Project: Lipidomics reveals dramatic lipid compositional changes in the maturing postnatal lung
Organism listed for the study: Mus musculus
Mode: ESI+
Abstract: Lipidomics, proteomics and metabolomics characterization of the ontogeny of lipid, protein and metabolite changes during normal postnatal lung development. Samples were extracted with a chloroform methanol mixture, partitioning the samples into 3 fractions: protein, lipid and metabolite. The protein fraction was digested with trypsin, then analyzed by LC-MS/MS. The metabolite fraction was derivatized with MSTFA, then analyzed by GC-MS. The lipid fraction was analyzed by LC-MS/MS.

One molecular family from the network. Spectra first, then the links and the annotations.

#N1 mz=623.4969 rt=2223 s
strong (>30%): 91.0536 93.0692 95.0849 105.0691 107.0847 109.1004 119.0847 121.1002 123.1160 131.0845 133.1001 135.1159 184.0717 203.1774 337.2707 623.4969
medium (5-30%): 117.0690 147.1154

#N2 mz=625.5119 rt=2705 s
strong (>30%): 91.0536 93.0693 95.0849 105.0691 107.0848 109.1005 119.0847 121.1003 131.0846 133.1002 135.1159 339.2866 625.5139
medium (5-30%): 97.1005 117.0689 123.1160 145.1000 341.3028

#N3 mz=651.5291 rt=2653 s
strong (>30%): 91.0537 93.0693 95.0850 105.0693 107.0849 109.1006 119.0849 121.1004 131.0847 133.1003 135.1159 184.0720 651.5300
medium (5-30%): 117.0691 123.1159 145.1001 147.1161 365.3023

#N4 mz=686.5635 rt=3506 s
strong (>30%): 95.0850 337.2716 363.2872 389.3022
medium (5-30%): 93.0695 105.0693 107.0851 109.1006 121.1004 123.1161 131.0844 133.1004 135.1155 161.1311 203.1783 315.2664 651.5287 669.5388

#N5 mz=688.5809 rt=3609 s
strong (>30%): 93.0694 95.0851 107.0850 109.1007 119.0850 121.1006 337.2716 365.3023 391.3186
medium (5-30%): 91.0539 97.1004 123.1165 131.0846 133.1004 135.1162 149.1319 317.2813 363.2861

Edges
N2 = N1 +H2 (2.0150)
N3 = N1 +C2H4 (28.0322)
N5 = N1 +C2H11NO (65.0840)
N5 = N4 +H2 (2.0174)

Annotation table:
N2: Likely formula C41H70O5 ([M+H-H2O]+, ion C41H69O4+). Likely class: Glycerolipids.
N1: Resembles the [M+H-H2O]+ spectrum of DG 36:6 (m/z 595.4721); the precursor differs by +C2H4. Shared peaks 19, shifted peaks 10. That gives C41H67O4+. The formula is firmer than the structure.
N3: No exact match. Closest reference: DG 36:6 ([M+H-H2O]+ 595.4721), shifted by +56.0626 (+C4H8). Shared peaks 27, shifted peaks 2. That gives C43H71O4+. The link is tentative.
N5: Likely formula C43H74O5 ([M+NH4]+, ion C43H78NO5+). Likely class: Glycerolipids.
N4: DG 40:6, C43H72O5, [M+NH4]+; diacylglycerol by its class-specific fragments.
